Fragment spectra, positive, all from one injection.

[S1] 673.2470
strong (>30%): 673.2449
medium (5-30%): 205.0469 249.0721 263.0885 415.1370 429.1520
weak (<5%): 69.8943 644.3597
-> Ion C32H42NaO14+, likely [M+Na]+ of C32H42O14; structure open. Retention 4.6 min.
Peaks:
  205.0469: C9H10NaO4+
  249.0721: C11H14NaO5+
  263.0885: C12H16NaO5+
  673.2449: C32H42NaO14+ (precursor)
Ranked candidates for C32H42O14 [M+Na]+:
  COc1cc(C(O)C(CO)Oc2c(OC)cc(C(O)C(CO)Oc3c(OC)cc(CC(O)CO)cc3OC)cc2OC)ccc1O (34%)
  COc1cc(C(O)C(CO)Oc2c(OC)cc(C(O)C(CO)Oc3c(OC)cc(C(C)O)cc3OC)cc2OC)cc(OC)c1O (in silico) (5%)
  something else (61%)

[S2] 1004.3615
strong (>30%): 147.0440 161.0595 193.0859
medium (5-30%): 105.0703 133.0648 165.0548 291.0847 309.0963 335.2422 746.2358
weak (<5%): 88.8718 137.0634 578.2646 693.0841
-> Ion C44H62NO25+, likely [M+NH4]+ of C44H58O25; structure open. Retention 4.7 min.
Peaks:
  105.0703: C8H9+
  133.0648: C9H9O+
  147.0440: C9H7O2+
  161.0595: C10H9O2+
  165.0548: C9H9O3+
  193.0859: C11H13O3+
  291.0847: C15H15O6+
  309.0963: C15H17O7+
  335.2422: C17H35O6+
  578.2646: C22H44NO16+
  746.2358: C28H44NO22+

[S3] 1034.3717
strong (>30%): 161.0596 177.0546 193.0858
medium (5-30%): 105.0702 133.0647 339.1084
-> Ion C45H64NO26+, likely [M+NH4]+ of C45H60O26; structure open. Retention 4.7 min.
Peaks:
  105.0702: C8H9+
  133.0647: C9H9O+
  161.0596: C10H9O2+
  177.0546: C10H9O3+
  193.0858: C11H13O3+
  339.1084: C16H19O8+

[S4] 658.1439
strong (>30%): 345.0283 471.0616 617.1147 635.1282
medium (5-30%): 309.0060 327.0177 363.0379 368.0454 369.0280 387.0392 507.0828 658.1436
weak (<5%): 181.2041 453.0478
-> Unknown. Retention 4.8 min.

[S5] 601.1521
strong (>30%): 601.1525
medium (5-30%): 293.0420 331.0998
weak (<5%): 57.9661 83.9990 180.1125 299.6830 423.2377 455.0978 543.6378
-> The ion is C27H30NaO14+. Retention 4.8 min.
Peaks:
  293.0420: C15H10NaO5+
  331.0998: C12H20NaO9+
  455.0978: C23H19O10+ (loss of C4H11NaO4)
  601.1525: C27H30NaO14+ (precursor)
Ranked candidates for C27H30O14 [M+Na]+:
  Rhoifolin, CC1OC(OC2C(Oc3cc(O)c4c(=O)cc(-c5ccc(O)cc5)oc4c3)OC(CO)C(O)C2O)C(O)C(O)C1O (14%)
  CC1OC(OCC2OC(Oc3cc(O)c4c(=O)c(O)c(-c5ccccc5)oc4c3)C(O)C(O)C2O)C(O)C(O)C1O (8%)
  CC1OC(OCC2OC(Oc3c(-c4ccccc4)oc4cc(O)cc(O)c4c3=O)C(O)C(O)C2O)C(O)C(O)C1O (7%)
  CC1OC(OCC2OC(Oc3ccc(-c4coc5cc(O)cc(O)c5c4=O)cc3)C(O)C(O)C2O)C(O)C(O)C1O (5%)
  something else (66%)

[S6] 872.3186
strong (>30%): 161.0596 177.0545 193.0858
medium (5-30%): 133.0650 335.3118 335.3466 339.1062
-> Ion C39H54NO21+, likely [M+NH4]+ of C39H50O21; structure open. Class: Organooxygen compounds. Retention 4.9 min.
Peaks:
  133.0650: C9H9O+
  161.0596: C10H9O2+
  177.0545: C10H9O3+
  193.0858: C11H13O3+
  339.1062: C16H19O8+

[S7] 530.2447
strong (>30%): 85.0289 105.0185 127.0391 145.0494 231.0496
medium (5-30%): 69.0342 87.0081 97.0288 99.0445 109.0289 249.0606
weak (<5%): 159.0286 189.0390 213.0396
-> Ion C21H40NO14+, likely [M+NH4]+ of C21H36O14; structure open. Retention 4.9 min.
Peaks:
  69.0342: C4H5O+
  85.0289: C4H5O2+
  87.0081: C3H3O3+
  97.0288: C5H5O2+
  99.0445: C5H7O2+
  105.0185: C3H5O4+
  109.0289: C6H5O2+
  127.0391: C6H7O3+
  145.0494: C6H9O4+
  159.0286: C6H7O5+
  189.0390: C7H9O6+
  213.0396: C9H9O6+
  231.0496: C9H11O7+
  249.0606: C9H13O8+

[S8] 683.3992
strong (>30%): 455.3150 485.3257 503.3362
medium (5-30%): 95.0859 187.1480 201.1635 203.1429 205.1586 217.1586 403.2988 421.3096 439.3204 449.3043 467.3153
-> Ion C36H59O12+, likely [M+H]+ of C36H58O12; structure open. Retention 4.9 min.
Peaks:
  95.0859: C7H11+
  187.1480: C14H19+
  201.1635: C15H21+
  203.1429: C14H19O+
  205.1586: C14H21O+
  217.1586: C15H21O+
  439.3204: C29H43O3+
  455.3150: C29H43O4+
  485.3257: C30H45O5+ (loss of C6H14O7)
  503.3362: C30H47O6+ (loss of C6H12O6)

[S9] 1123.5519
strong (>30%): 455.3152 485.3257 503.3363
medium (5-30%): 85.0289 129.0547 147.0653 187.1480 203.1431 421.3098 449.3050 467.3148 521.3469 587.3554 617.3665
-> Ion C53H87O25+, likely [M+H]+ of C53H86O25; structure open. Retention 4.9 min.
Peaks:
  85.0289: C4H5O2+
  129.0547: C6H9O3+
  147.0653: C6H11O4+
  187.1480: C14H19+
  203.1431: C14H19O+
  421.3098: C29H41O2+
  449.3050: C30H41O3+
  455.3152: C29H43O4+
  467.3148: C30H43O4+
  485.3257: C30H45O5+
  503.3363: C30H47O6+

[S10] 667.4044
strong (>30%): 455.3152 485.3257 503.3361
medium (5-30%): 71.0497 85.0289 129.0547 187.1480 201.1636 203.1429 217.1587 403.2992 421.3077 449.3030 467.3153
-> Ion C36H59O11+, likely [M+H]+ of C36H58O11; structure open. Retention 4.9 min.
Peaks:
  71.0497: C4H7O+
  85.0289: C4H5O2+
  129.0547: C6H9O3+
  187.1480: C14H19+
  201.1636: C15H21+
  203.1429: C14H19O+
  217.1587: C15H21O+
  455.3152: C29H43O4+
  485.3257: C30H45O5+ (loss of C6H14O6)
  503.3361: C30H47O6+ (loss of C6H12O5)

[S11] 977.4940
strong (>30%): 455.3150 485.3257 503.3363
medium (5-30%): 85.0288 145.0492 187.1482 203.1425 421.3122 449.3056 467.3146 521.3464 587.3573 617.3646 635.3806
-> Ion C47H77O21+, likely [M+H]+ of C47H76O21; structure open. Retention 4.9 min.
Peaks:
  85.0288: C4H5O2+
  145.0492: C6H9O4+
  187.1482: C14H19+
  203.1425: C14H19O+
  449.3056: C30H41O3+
  455.3150: C29H43O4+
  467.3146: C30H43O4+
  485.3257: C30H45O5+
  503.3363: C30H47O6+
  587.3573: C34H51O8+
  635.3806: C35H55O10+

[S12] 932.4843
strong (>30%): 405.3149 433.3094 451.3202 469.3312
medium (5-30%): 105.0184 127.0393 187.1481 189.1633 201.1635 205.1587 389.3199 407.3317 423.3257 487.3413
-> Ion C45H74NO19+, likely [M+NH4]+ of C45H70O19; structure open. Retention 5.0 min.
Peaks:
  105.0184: C3H5O4+
  127.0393: C6H7O3+
  187.1481: C14H19+
  189.1633: C14H21+
  201.1635: C15H21+
  205.1587: C14H21O+
  389.3199: C29H41+
  405.3149: C29H41O+
  407.3317: C29H43O+
  423.3257: C29H43O2+
  433.3094: C30H41O2+
  451.3202: C30H43O3+
  469.3312: C30H45O4+
  487.3413: C30H47O5+

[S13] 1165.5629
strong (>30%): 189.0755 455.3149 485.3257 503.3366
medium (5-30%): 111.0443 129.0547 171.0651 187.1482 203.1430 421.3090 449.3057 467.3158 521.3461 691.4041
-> Ion C55H89O26+, likely [M+H]+ of C55H88O26; structure open. Class: Prenol lipids. Retention 5.0 min.
Peaks:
  111.0443: C6H7O2+
  129.0547: C6H9O3+
  171.0651: C8H11O4+
  187.1482: C14H19+
  189.0755: C8H13O5+
  203.1430: C14H19O+
  421.3090: C29H41O2+
  449.3057: C30H41O3+
  455.3149: C29H43O4+
  467.3158: C30H43O4+
  485.3257: C30H45O5+
  503.3366: C30H47O6+
  691.4041: C38H59O11+

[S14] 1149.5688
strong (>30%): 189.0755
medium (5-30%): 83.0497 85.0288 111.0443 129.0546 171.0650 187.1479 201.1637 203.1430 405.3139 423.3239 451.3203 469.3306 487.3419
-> The ion is C55H89O25+. Retention 5.1 min.
Peaks:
  83.0497: C5H7O+
  85.0288: C4H5O2+
  111.0443: C6H7O2+
  129.0546: C6H9O3+
  171.0650: C8H11O4+
  187.1479: C14H19+
  189.0755: C8H13O5+
  201.1637: C15H21+
  203.1430: C14H19O+
  405.3139: C29H41O+
  423.3239: C29H43O2+
  451.3203: C30H43O3+
  469.3306: C30H45O4+
  487.3419: C30H47O5+

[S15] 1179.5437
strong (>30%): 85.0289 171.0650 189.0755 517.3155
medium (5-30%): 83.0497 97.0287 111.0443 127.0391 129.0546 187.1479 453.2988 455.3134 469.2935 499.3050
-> The ion is C55H87O27+. Retention 5.2 min.
Peaks:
  83.0497: C5H7O+
  85.0289: C4H5O2+
  97.0287: C5H5O2+
  111.0443: C6H7O2+
  127.0391: C6H7O3+
  129.0546: C6H9O3+
  171.0650: C8H11O4+
  187.1479: C14H19+
  189.0755: C8H13O5+
  453.2988: C29H41O4+
  455.3134: C29H43O4+
  469.2935: C29H41O5+
  499.3050: C30H43O6+
  517.3155: C30H45O7+

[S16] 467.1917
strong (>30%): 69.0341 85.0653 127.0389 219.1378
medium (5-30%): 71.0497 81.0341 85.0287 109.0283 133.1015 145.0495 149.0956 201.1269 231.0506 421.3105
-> The ion is C23H31O10+. Retention 5.2 min.
Peaks:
  69.0341: C4H5O+
  71.0497: C4H7O+
  81.0341: C5H5O+
  85.0287: C4H5O2+
  85.0653: C5H9O+
  109.0283: C6H5O2+
  127.0389: C6H7O3+
  133.1015: C10H13+
  145.0495: C6H9O4+
  149.0956: C10H13O+
  201.1269: C14H17O+
  219.1378: C14H19O2+
  231.0506: C9H11O7+

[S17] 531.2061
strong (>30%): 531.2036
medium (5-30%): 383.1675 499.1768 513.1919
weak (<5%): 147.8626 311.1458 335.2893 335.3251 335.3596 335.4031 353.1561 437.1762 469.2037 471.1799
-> Ion C22H36NaO13+, likely [M+Na]+ of C22H36O13; structure open. Retention 5.2 min.
Peaks:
  311.1458: C14H24NaO6+
  353.1561: C16H26NaO7+ (loss of C6H10O6)
  383.1675: C17H28NaO8+ (loss of C5H8O5)
  437.1762: C20H30NaO9+ (loss of C2H6O4)
  469.2037: C21H34NaO10+ (loss of CH2O3)
  499.1768: C21H32NaO12+ (loss of CH4O)
  513.1919: C22H34NaO12+ (loss of H2O)
  531.2036: C22H36NaO13+ (precursor)

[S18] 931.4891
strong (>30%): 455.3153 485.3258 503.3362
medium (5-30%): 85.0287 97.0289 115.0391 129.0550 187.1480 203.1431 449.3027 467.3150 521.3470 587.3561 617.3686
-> Ion C46H75O19+, likely [M+H]+ of C46H74O19; structure open. Retention 5.2 min.
Peaks:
  85.0287: C4H5O2+
  97.0289: C5H5O2+
  115.0391: C5H7O3+
  129.0550: C6H9O3+
  187.1480: C14H19+
  203.1431: C14H19O+
  449.3027: C30H41O3+
  455.3153: C29H43O4+
  467.3150: C30H43O4+
  485.3258: C30H45O5+
  503.3362: C30H47O6+
  521.3470: C30H49O7+
  587.3561: C34H51O8+
  617.3686: C35H53O9+

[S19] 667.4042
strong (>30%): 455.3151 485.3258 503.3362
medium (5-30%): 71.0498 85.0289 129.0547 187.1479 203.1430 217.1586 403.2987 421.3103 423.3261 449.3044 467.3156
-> Ion C36H59O11+, likely [M+H]+ of C36H58O11; structure open. Retention 5.3 min.
Peaks:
  71.0498: C4H7O+
  85.0289: C4H5O2+
  129.0547: C6H9O3+
  187.1479: C14H19+
  203.1430: C14H19O+
  217.1586: C15H21O+
  423.3261: C29H43O2+
  455.3151: C29H43O4+
  485.3258: C30H45O5+ (loss of C6H14O6)
  503.3362: C30H47O6+ (loss of C6H12O5)

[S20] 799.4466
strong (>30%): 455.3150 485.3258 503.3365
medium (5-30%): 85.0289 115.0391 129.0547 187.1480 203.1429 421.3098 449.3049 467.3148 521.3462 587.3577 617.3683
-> Ion C41H67O15+, likely [M+H]+ of C41H66O15; structure open. Retention 5.3 min.
Peaks:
  85.0289: C4H5O2+
  115.0391: C5H7O3+
  129.0547: C6H9O3+
  187.1480: C14H19+
  203.1429: C14H19O+
  421.3098: C29H41O2+
  455.3150: C29H43O4+
  467.3148: C30H43O4+
  485.3258: C30H45O5+
  503.3365: C30H47O6+
  521.3462: C30H49O7+
  587.3577: C34H51O8+
  617.3683: C35H53O9+ (loss of C6H14O6)

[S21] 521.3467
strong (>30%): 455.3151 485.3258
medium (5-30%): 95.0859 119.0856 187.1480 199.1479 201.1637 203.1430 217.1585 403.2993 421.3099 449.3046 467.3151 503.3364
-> Tentative: Platicodigenin (C30H48O7, [M+H]+), CC1(C)CCC2(C(=O)O)C(O)CC3(C)C(=CCC4C5(C)CC(O)C(O)C(CO)(CO)C5CCC43C)C2C1, or a close isomer. Belongs to Lipids and lipid-like molecules / Prenol lipids. Retention 5.3 min.
Peaks:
  119.0856: C9H11+
  187.1480: C14H19+
  199.1479: C15H19+
  201.1637: C15H21+
  203.1430: C14H19O+
  217.1585: C15H21O+
  403.2993: C29H39O+ (loss of CH10O6)
  421.3099: C29H41O2+ (loss of CH8O5)
  449.3046: C30H41O3+ (loss of H8O4)
  455.3151: C29H43O4+ (loss of CH6O3)
  467.3151: C30H43O4+ (loss of 3 H2O)
  485.3258: C30H45O5+ (loss of 2 H2O)
  503.3364: C30H47O6+ (loss of H2O)

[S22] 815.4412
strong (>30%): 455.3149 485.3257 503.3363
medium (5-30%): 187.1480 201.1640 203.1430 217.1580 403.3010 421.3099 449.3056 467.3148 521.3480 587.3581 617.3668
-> Ion C41H67O16+, likely [M+H]+ of C41H66O16; structure open. Retention 5.3 min.
Peaks:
  187.1480: C14H19+
  201.1640: C15H21+
  203.1430: C14H19O+
  217.1580: C15H21O+
  403.3010: C29H39O+
  421.3099: C29H41O2+
  455.3149: C29H43O4+
  467.3148: C30H43O4+
  485.3257: C30H45O5+
  503.3363: C30H47O6+
  521.3480: C30H49O7+
  587.3581: C34H51O8+
  617.3668: C35H53O9+ (loss of C6H14O7)

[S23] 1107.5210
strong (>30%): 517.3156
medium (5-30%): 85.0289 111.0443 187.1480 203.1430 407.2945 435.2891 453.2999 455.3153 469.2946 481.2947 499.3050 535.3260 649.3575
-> Ion C52H83O25+, likely [M+H]+ of C52H82O25; structure open. Class: Prenol lipids. Retention 5.4 min.
Peaks:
  85.0289: C4H5O2+
  111.0443: C6H7O2+
  187.1480: C14H19+
  203.1430: C14H19O+
  407.2945: C28H39O2+
  435.2891: C29H39O3+
  453.2999: C29H41O4+
  455.3153: C29H43O4+
  469.2946: C29H41O5+
  481.2947: C30H41O5+
  499.3050: C30H43O6+
  517.3156: C30H45O7+
  649.3575: C35H53O11+
Ranked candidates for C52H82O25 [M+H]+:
  CC1OC(OC2C(OC(=O)C34CCC(C)(C)CC3C3=CCC5C6(C)CC(O)C(OC7OC(CO)C(O)C(O)C7O)C(CO)(C(=O)O)C6CCC5(C)C3(C)CC4O)OCC(O)C2O)C(O)C(O)C1OC1OCC(O)C(O)C1O (10%)
  something else (90%)

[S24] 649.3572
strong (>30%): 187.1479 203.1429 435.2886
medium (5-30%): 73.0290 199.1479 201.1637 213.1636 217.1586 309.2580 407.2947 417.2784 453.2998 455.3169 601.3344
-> Ion C35H53O11+, likely [M+H]+ of C35H52O11; structure open. Retention 5.4 min.
Peaks:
  73.0290: C3H5O2+
  187.1479: C14H19+
  199.1479: C15H19+
  201.1637: C15H21+
  203.1429: C14H19O+
  213.1636: C16H21+
  217.1586: C15H21O+
  309.2580: C23H33+
  407.2947: C28H39O2+
  435.2886: C29H39O3+
  453.2998: C29H41O4+ (loss of C6H12O7)
  455.3169: C29H43O4+ (loss of C6H10O7)
  601.3344: C34H49O9+ (loss of CH4O2)

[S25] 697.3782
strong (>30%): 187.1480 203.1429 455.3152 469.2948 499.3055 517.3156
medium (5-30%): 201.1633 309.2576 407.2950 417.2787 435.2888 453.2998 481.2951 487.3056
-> Ion C36H57O13+, likely [M+H]+ of C36H56O13; structure open. Retention 5.4 min.
Peaks:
  187.1480: C14H19+
  201.1633: C15H21+
  203.1429: C14H19O+
  309.2576: C23H33+
  407.2950: C28H39O2+
  453.2998: C29H41O4+
  455.3152: C29H43O4+
  469.2948: C29H41O5+
  487.3056: C29H43O6+
  499.3055: C30H43O6+ (loss of C6H14O7)
  517.3156: C30H45O7+ (loss of C6H12O6)

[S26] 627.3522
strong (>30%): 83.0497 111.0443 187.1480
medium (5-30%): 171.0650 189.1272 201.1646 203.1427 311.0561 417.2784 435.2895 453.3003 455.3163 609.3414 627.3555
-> The ion is C36H51O9+. Retention 5.4 min.
Peaks:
  83.0497: C5H7O+
  111.0443: C6H7O2+
  171.0650: C8H11O4+
  187.1480: C14H19+
  189.1272: C13H17O+
  201.1646: C15H21+
  203.1427: C14H19O+
  311.0561: C17H11O6+
  417.2784: C29H37O2+
  435.2895: C29H39O3+ (loss of C7H12O6)
  453.3003: C29H41O4+ (loss of C7H10O5)
  455.3163: C29H43O4+ (loss of C7H8O5)
  609.3414: C36H49O8+ (loss of H2O)
  627.3555: C36H51O9+ (precursor)

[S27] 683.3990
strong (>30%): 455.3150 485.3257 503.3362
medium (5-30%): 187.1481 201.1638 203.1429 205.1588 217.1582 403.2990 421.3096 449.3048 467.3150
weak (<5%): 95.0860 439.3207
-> Ion C36H59O12+, likely [M+H]+ of C36H58O12; structure open. Retention 5.5 min.
Peaks:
  95.0860: C7H11+
  187.1481: C14H19+
  201.1638: C15H21+
  203.1429: C14H19O+
  205.1588: C14H21O+
  217.1582: C15H21O+
  439.3207: C29H43O3+
  455.3150: C29H43O4+
  485.3257: C30H45O5+ (loss of C6H14O7)
  503.3362: C30H47O6+ (loss of C6H12O6)

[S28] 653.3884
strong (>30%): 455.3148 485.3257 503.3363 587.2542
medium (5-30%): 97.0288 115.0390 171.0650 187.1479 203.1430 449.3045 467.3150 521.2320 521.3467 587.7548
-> Ion C35H57O11+, likely [M+H]+ of C35H56O11; structure open. Retention 5.5 min.
Peaks:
  97.0288: C5H5O2+
  115.0390: C5H7O3+
  171.0650: C8H11O4+
  187.1479: C14H19+
  203.1430: C14H19O+
  455.3148: C29H43O4+ (loss of C6H14O7)
  485.3257: C30H45O5+ (loss of C5H12O6)
  503.3363: C30H47O6+ (loss of C5H10O5)
  521.3467: C30H49O7+ (loss of C5H8O4)

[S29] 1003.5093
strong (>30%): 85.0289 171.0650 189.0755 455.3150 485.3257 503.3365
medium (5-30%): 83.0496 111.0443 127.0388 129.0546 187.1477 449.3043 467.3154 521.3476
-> The ion is C49H79O21+. Class: Prenol lipids. Retention 5.5 min.
Peaks:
  83.0496: C5H7O+
  85.0289: C4H5O2+
  111.0443: C6H7O2+
  127.0388: C6H7O3+
  129.0546: C6H9O3+
  171.0650: C8H11O4+
  187.1477: C14H19+
  189.0755: C8H13O5+
  449.3043: C30H41O3+
  455.3150: C29H43O4+
  467.3154: C30H43O4+
  485.3257: C30H45O5+
  503.3365: C30H47O6+

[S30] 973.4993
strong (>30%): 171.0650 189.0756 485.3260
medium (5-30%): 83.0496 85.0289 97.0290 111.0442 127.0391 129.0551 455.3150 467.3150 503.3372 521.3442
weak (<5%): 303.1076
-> Ion C48H77O20+, likely [M+H]+ of C48H76O20; structure open. Retention 5.5 min.
Peaks:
  83.0496: C5H7O+
  85.0289: C4H5O2+
  97.0290: C5H5O2+
  111.0442: C6H7O2+
  127.0391: C6H7O3+
  129.0551: C6H9O3+
  171.0650: C8H11O4+
  189.0756: C8H13O5+
  303.1076: C13H19O8+
  455.3150: C29H43O4+
  467.3150: C30H43O4+
  485.3260: C30H45O5+
  503.3372: C30H47O6+

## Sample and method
Sample origin: Platycodon grandiflorus
Mass spectrometer: Orbitrap Fusion
Study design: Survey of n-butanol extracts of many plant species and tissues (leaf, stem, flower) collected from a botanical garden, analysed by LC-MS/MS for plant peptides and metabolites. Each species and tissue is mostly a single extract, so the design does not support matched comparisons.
Material: stem
Setting: botanical garden, adult live plants
Data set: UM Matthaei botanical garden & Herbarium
